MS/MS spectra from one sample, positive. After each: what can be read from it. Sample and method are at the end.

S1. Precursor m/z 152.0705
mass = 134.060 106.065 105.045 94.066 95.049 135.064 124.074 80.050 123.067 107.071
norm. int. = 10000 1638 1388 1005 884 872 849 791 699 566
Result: C8H10NO2+; most likely C8H9NO2 as [M+H]+. No structure assigned. (p = 0.96). RT 0.4 min.
Annotated peaks: m/z 134.060 C8H8NO+ loss of H2O; m/z 124.074 C7H10NO+ loss of CO; m/z 106.065 C7H8N+ loss of CH2O2; m/z 95.049 C6H7O+ loss of C2H3NO; m/z 94.066 C6H8N+ loss of C2H2O2; m/z 80.050 C5H6N+ loss of C3H4O2

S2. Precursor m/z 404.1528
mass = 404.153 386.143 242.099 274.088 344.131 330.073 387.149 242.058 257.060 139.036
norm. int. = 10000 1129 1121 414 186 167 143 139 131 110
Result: C15H27NNaO10+; most likely C15H27NO10 as [M+Na]+. No structure assigned. (p = 0.92). RT 0.4 min.
Annotated peaks: m/z 404.153 precursor; m/z 386.143 C15H25NNaO9+ loss of H2O; m/z 344.131 C13H23NNaO8+ loss of C2H4O2; m/z 242.099 C9H17NNaO5+ loss of C6H10O5; m/z 139.036 C5H8NaO3+

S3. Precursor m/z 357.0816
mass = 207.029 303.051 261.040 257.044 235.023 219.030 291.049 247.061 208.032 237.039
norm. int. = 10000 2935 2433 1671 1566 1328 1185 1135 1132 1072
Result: C15H17O10+; most likely C15H16O10 as [M+H]+. No structure assigned. (p = 0.98). RT 0.8 min.
Annotated peaks: m/z 303.051 C15H11O7+ loss of 3 H2O; m/z 291.049 C14H11O7+ loss of CH6O3; m/z 257.044 C14H9O5+ loss of CH8O5; m/z 237.039 C11H9O6+ loss of C4H8O4; m/z 235.023 C11H7O6+ loss of C4H10O4; m/z 207.029 C10H7O5+ loss of C5H10O5

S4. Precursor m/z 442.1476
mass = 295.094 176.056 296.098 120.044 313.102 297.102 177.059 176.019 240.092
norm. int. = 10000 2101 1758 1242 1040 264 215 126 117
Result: folic acid, C19H19N7O6, [M+H]+, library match (level 2). SMILES Nc1nc(=O)c2nc(CNc3ccc(C(=O)NC(CCC(=O)O)C(=O)O)cc3)cnc2[nH]1. Compound class: Organic acids and derivatives > Carboxylic acids and derivatives. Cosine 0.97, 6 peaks. RT 2.8 min.
Annotated peaks: m/z 313.102 C11H15N5O6+•; m/z 295.094 C14H11N6O2+ loss of C5H9NO4; m/z 176.056 C7H6N5O+; m/z 120.044 C7H6NO+

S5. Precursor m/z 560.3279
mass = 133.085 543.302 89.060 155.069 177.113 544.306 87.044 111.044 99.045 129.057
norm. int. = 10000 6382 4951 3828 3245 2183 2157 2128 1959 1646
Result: C24H50NO13+; most likely C24H46O13 as [M+NH4]+. No structure assigned. (p = 0.98). RT 3.7 min.
Annotated peaks: m/z 543.302 C24H47O13+ loss of NH3; m/z 177.113 C8H17O4+; m/z 155.069 C8H11O3+; m/z 133.085 C6H13O3+; m/z 111.044 C6H7O2+; m/z 89.060 C4H9O2+; m/z 87.044 C4H7O2+

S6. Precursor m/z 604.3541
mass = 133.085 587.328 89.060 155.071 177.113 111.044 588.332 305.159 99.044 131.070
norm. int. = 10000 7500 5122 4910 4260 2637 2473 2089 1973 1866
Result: C26H54NO14+; most likely C26H50O14 as [M+NH4]+. No structure assigned. (p = 0.94). RT 3.8 min.
Annotated peaks: m/z 587.328 C26H51O14+ loss of NH3; m/z 305.159 C14H25O7+; m/z 155.071 C8H11O3+; m/z 133.085 C6H13O3+; m/z 131.070 C6H11O3+; m/z 111.044 C6H7O2+; m/z 99.044 C5H7O2+; m/z 89.060 C4H9O2+

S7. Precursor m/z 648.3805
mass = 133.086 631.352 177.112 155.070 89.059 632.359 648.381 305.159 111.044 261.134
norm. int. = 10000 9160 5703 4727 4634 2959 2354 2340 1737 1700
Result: C28H58NO15+; most likely C28H54O15 as [M+NH4]+. No structure assigned. (p = 0.94). RT 3.9 min.
Annotated peaks: m/z 648.381 precursor; m/z 631.352 C28H55O15+ loss of NH3; m/z 305.159 C14H25O7+; m/z 177.112 C8H17O4+; m/z 155.070 C8H11O3+; m/z 133.086 C6H13O3+; m/z 111.044 C6H7O2+; m/z 89.059 C4H9O2+
Structure candidates for C28H54O15 [M+NH4]+, most likely first: OCCOCCOCCOCCOCCOCCOC1COC2C(OCCOCCOCCOCCOCCO)COC12 (in silico): 8%; O=C(O)CCCCC(=O)OCCOCCOCCOCCOCCOCCOCCOCCOCCOCCOCCO: 5%; other: 87%

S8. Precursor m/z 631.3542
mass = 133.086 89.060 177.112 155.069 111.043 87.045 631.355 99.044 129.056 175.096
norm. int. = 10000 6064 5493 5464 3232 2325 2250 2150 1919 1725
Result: Ion formula C28H55O15+; adduct and structure open. This ion alone may not settle the call. (p = 0.94). RT 3.9 min.
Annotated peaks: m/z 631.355 precursor; m/z 177.112 C8H17O4+; m/z 175.096 C8H15O4+; m/z 155.069 C8H11O3+; m/z 133.086 C6H13O3+; m/z 111.043 C6H7O2+; m/z 99.044 C5H7O2+; m/z 89.060 C4H9O2+; m/z 87.045 C4H7O2+

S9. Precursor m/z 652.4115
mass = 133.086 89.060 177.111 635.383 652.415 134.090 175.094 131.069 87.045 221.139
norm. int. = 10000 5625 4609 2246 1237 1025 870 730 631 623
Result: Formula C28H58O15, ion [M+NH4]+. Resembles HO-PEG14-OH (O(CCO)CCOCCOCCOCCOCCOCCOCCOCCOCCOCCOCCOCCOCCO) but not peak for peak; possibly an isomer. RT 4.0 min.
Annotated peaks: m/z 652.415 precursor; m/z 177.111 C8H17O4+; m/z 133.086 C6H13O3+; m/z 131.069 C6H11O3+; m/z 89.060 C4H9O2+; m/z 87.045 C4H7O2+

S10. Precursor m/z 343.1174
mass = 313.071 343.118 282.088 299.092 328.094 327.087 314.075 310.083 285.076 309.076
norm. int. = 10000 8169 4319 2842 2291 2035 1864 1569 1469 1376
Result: Neutral formula C19H18O6 ([M+H]+); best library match Scutellarein tetramethyl ether, SMILES c1cc(OC)ccc1-c1cc(=O)c2c(OC)c(OC)c(OC)cc2o1. Class: Phenylpropanoids and polyketides / Flavonoids. RT 5.8 min.
Annotated peaks: m/z 343.118 precursor; m/z 328.094 C18H16O6+•; m/z 327.087 C18H15O6+ loss of CH4; m/z 313.071 C17H13O6+ loss of C2H6; m/z 310.083 C18H14O5+•; m/z 309.076 C18H13O5+ loss of CH6O; m/z 299.092 C17H15O5+ loss of C2H4O; m/z 285.076 C16H13O5+ loss of C3H6O; m/z 282.088 C17H14O4+•

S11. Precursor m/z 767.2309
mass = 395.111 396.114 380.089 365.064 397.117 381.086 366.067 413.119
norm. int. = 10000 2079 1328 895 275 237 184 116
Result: Ion formula C40H40NaO14+; adduct and structure open. Likely class: Flavonoids. (p = 1.00). RT 6.1 min.
Annotated peaks: m/z 380.089 C21H16O7+•; m/z 365.064 C20H13O7+

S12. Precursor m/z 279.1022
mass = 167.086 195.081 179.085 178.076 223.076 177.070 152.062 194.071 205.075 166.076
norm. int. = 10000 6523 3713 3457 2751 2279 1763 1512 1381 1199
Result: Ion formula C18H15O3+; adduct and structure open. (p = 1.00). RT 7.0 min.
Annotated peaks: m/z 223.076 C15H11O2+ loss of C3H4O; m/z 195.081 C14H11O+ loss of C4H4O2; m/z 179.085 C14H11+ loss of C4H4O3; m/z 177.070 C14H9+ loss of C4H6O3; m/z 167.086 C13H11+ loss of C5H4O3; m/z 152.062 C12H8+•
Structure candidates for C18H14O3 [M+H]+, most likely first: 2-ethoxy-3-phenylnaphthalene-1,4-dione, CCOC1=C(c2ccccc2)C(=O)c2ccccc2C1=O: 29%; other: 71%

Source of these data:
Source given for the study: food metagenome
Mass spectrometer: maXis
Material: food
Extract: ethanol-water
Method: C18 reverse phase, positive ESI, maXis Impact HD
Project: GFOP - Food - Plate1-26;28
